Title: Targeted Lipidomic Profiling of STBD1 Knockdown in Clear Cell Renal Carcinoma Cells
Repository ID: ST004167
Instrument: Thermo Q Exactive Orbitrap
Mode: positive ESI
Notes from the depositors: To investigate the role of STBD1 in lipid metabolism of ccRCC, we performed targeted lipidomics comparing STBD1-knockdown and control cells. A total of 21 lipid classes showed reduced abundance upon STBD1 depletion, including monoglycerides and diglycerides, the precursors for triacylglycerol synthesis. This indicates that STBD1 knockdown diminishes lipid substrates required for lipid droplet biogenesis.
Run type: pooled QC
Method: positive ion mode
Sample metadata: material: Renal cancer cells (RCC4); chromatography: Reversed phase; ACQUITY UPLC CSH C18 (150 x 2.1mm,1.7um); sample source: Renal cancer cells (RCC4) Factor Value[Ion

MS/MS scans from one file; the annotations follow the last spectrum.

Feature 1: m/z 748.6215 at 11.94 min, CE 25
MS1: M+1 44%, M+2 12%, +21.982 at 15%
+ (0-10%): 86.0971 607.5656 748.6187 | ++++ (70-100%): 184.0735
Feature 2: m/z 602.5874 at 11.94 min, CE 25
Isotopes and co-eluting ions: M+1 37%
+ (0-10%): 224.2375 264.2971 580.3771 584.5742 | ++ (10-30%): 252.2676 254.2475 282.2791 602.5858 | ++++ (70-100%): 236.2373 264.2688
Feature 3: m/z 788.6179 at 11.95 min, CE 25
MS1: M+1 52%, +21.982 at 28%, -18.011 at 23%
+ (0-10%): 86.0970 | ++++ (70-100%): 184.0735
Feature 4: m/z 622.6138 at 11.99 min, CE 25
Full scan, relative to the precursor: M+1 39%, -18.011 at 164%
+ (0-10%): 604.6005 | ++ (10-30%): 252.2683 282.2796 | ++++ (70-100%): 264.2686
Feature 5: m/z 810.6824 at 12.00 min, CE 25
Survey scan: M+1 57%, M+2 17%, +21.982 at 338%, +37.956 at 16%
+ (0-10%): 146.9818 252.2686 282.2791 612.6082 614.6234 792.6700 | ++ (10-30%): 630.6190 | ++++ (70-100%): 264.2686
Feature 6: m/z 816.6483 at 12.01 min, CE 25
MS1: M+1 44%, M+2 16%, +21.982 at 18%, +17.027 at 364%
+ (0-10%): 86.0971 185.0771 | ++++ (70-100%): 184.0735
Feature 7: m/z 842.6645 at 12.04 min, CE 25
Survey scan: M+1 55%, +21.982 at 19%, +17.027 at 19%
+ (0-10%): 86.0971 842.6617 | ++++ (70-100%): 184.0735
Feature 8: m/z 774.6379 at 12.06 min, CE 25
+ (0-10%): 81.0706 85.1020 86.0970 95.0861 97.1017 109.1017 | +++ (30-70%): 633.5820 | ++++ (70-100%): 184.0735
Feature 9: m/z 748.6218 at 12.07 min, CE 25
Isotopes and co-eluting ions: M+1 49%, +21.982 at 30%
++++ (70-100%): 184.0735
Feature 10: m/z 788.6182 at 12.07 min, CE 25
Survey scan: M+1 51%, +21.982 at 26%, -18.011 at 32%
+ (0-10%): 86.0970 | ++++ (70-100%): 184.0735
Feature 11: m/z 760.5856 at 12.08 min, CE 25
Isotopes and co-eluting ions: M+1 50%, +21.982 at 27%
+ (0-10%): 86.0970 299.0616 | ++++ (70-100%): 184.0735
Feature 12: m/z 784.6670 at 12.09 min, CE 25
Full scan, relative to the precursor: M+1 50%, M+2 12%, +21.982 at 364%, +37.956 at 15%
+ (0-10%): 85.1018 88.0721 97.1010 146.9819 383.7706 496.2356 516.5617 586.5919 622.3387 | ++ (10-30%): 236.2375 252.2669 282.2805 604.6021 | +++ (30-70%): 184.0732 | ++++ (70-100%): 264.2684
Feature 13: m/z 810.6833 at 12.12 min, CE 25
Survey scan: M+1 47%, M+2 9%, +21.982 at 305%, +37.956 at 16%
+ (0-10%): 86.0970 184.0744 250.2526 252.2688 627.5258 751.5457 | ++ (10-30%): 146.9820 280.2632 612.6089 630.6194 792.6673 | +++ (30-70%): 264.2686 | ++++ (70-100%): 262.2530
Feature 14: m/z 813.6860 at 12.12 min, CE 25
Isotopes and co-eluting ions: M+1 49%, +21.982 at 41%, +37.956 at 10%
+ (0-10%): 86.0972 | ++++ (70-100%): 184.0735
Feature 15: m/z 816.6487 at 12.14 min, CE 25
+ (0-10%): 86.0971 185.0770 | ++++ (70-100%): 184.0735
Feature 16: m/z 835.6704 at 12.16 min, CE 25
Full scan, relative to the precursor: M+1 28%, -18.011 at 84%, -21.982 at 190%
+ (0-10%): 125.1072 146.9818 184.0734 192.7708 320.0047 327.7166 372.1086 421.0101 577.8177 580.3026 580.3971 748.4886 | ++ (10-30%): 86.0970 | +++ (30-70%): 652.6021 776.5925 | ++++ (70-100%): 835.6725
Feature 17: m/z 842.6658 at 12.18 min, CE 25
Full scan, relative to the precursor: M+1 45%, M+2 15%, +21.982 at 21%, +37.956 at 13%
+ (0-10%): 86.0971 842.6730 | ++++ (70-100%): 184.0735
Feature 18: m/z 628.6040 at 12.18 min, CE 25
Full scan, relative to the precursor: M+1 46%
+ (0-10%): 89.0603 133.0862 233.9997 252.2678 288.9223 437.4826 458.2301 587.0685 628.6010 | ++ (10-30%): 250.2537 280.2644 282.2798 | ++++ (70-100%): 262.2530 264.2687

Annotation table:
1 (748.6215): ether phosphatidylcholine; PC O-34:0; C42H86NO7P; [M+H]+. Sum composition; the individual chains are not resolved.
Peaks:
- m/z 184.0735 C5H15NO4P+
- m/z 748.6187 precursor
2 (602.5874): Cer 40:2;O2, C40H77NO3, [M+H-H2O]+; ceramide by its class-specific fragments.
Peaks:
- m/z 224.2375 C15H30N+
- m/z 264.2688 C18H34N+
- m/z 602.5858 precursor
3 (788.6179): C44H87NO8P+; most likely C44H86NO8P as [M+H]+. No structure assigned. Likely class: Glycerophospholipids.
Peaks:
- m/z 184.0735 C5H15NO4P+
4 (622.6138): Head-group and chain ions give ceramide: Cer 18:1;O2/22:0, C40H79NO3, [M+H]+.
Peaks:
- m/z 282.2796 C18H36NO+
5 (810.6824): Fragments are those of a hexosylceramide. Mass fits HexCer 18:1;O2/24:1, C48H91NO8, as [M+H]+. Double-bond positions are not determined.
Peaks:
- m/z 630.6190 C42H80NO2+
6 (816.6483): C46H91NO8P+; most likely C46H90NO8P as [M+H]+. No structure assigned. Likely class: Glycerophospholipids.
Peaks:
- m/z 86.0971 C5H12N+
- m/z 184.0735 C5H15NO4P+
7 (842.6645): C48H93NO8P+; most likely C48H92NO8P as [M+H]+. No structure assigned.
Peaks:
- m/z 184.0735 C5H15NO4P+
- m/z 842.6617 precursor
8 (774.6379): C44H89NO7P+; most likely C44H88NO7P as [M+H]+. No structure assigned. Likely class: Glycerophospholipids.
Peaks:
- m/z 86.0970 C5H12N+
- m/z 95.0861 C7H11+
- m/z 184.0735 C5H15NO4P+
9 (748.6218): Level 3: PC O-34:0 | C42H86NO7P | [M+H]+. Only the total of carbons and double bonds is known.
Peaks:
- m/z 184.0735 C5H15NO4P+
10 (788.6182): C44H87NO8P+; most likely C44H86NO8P as [M+H]+. No structure assigned. Likely class: Glycerophospholipids.
Peaks:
- m/z 86.0970 C5H12N+
- m/z 184.0735 C5H15NO4P+
11 (760.5856): PC 34:1, C42H82NO8P, [M+H]+; phosphatidylcholine by its class-specific fragments.
Peaks:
- m/z 184.0735 C5H15NO4P+
12 (784.6670): hexosylceramide; HexCer 18:1;O2/22:0; C46H89NO8; [M+H]+. Double-bond positions are not determined.
Peaks:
- m/z 85.1018 C6H13+
- m/z 97.1010 C7H13+
- m/z 236.2375 C16H30N+
- m/z 282.2805 C18H36NO+
13 (810.6833): [M+H]+ of HexCer 42:2;O2, C48H91NO8 (rule-based lipid annotation). Sum composition; the individual chains are not resolved.
Peaks:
- m/z 252.2688 C17H34N+
- m/z 612.6089 C42H78NO+
- m/z 630.6194 C42H80NO2+
14 (813.6860): SM 42:2;O2, C47H93N2O6P, [M+H]+; sphingomyelin by its class-specific fragments.
Peaks:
- m/z 86.0972 C5H12N+
- m/z 184.0735 C5H15NO4P+
15 (816.6487): C46H91NO8P+; most likely C46H90NO8P as [M+H]+. No structure assigned. Likely class: Glycerophospholipids.
Peaks:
- m/z 86.0971 C5H12N+
- m/z 184.0735 C5H15NO4P+
16 (835.6704): Lipid SM 42:2;O2 (C47H93N2O6P, [M+Na]+); chains and positions are not fixed.
Peaks:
- m/z 86.0970 C5H12N+
- m/z 125.1072 C7H13N2+
- m/z 652.6021 C42H79NNaO2+
- m/z 835.6725 precursor
17 (842.6658): C48H93NO8P+; most likely C48H92NO8P as [M+H]+. No structure assigned. Likely class: Glycerophospholipids.
Peaks:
- m/z 86.0971 C5H12N+
- m/z 184.0735 C5H15NO4P+
- m/z 842.6730 precursor
18 (628.6040): [M+H-H2O]+ of Cer 42:3;O2, C42H79NO3 (rule-based lipid annotation). Only the total of carbons and double bonds is known.
Peaks:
- m/z 250.2537 C17H32N+
- m/z 280.2644 C18H34NO+
- m/z 282.2798 C18H36NO+
- m/z 628.6010 precursor
